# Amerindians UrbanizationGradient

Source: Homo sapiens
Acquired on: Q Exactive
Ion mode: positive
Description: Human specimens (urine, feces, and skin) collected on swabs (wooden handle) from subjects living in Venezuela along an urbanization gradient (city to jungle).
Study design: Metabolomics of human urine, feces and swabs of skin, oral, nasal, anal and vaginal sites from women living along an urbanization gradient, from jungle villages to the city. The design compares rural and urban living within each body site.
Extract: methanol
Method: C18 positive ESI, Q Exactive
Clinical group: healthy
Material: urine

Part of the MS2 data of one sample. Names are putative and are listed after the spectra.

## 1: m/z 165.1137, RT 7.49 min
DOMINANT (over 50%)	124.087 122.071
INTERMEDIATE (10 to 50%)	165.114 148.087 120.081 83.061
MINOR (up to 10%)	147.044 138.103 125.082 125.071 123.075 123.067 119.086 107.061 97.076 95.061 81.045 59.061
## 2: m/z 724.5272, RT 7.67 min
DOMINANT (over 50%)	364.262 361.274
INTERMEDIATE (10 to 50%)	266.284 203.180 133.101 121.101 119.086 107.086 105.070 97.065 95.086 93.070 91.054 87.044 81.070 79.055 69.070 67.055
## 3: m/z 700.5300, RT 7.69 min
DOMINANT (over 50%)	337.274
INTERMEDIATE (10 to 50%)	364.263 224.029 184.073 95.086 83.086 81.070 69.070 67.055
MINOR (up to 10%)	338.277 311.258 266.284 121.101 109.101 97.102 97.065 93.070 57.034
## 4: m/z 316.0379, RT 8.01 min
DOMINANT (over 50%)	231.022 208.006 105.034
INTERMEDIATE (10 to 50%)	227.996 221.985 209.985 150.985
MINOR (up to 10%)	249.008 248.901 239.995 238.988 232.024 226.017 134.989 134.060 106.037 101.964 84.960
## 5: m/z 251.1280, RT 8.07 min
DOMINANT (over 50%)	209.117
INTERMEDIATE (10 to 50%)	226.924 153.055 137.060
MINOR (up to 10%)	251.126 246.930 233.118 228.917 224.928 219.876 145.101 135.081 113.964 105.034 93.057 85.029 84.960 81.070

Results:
1 (165.1137): The ion is C8H13N4+.
Annotated peaks: 81.045 C4H5N2+ loss of C4H8N2; 83.061 C4H7N2+ loss of C4H6N2; 95.061 C5H7N2+ loss of C3H6N2; 107.061 C6H7N2+ loss of C2H6N2; 122.071 C6H8N3+ loss of C2H5N; 123.067 C5H7N4+ loss of C3H6; 124.087 C6H10N3+ loss of C2H3N; 125.082 C5H9N4+ loss of C3H4; 138.103 C7H12N3+ loss of HCN; 148.087 C8H10N3+ loss of NH3; 165.114 C8H13N4+ precursor
2 (724.5272): The ion is C41H75NO7P+.
Annotated peaks: 67.055 C5H7+; 69.070 C5H9+; 79.055 C6H7+; 81.070 C6H9+; 87.044 C4H7O2+; 91.054 C7H7+; 93.070 C7H9+; 95.086 C7H11+; 97.065 C6H9O+; 105.070 C8H9+; 107.086 C8H11+; 119.086 C9H11+; 121.101 C9H13+; 133.101 C10H13+; 203.180 C15H23+; 266.284 C18H36N+; 361.274 C23H37O3+; 364.262 C18H39NO4P+
3 (700.5300): The ion is C39H75NO7P+. Class: Glycerophospholipids.
Annotated peaks: 57.034 C3H5O+; 67.055 C5H7+; 69.070 C5H9+; 81.070 C6H9+; 83.086 C6H11+; 93.070 C7H9+; 95.086 C7H11+; 97.065 C6H9O+; 97.102 C7H13+; 109.101 C8H13+; 121.101 C9H13+; 184.073 C5H15NO4P+; 266.284 C18H36N+; 311.258 C19H35O3+; 337.274 C21H37O3+
4 (316.0379): Unassigned.
5 (251.1280): The ion is C14H19O4+. Confidence 1.00.
Annotated peaks: 81.070 C6H9+; 85.029 C4H5O2+; 105.034 C7H5O+; 135.081 C9H11O+; 137.060 C8H9O2+; 145.101 C11H13+; 153.055 C8H9O3+ loss of C6H10O; 209.117 C12H17O3+ loss of C2H2O; 233.118 C14H17O3+ loss of H2O; 251.126 C14H19O4+ precursor
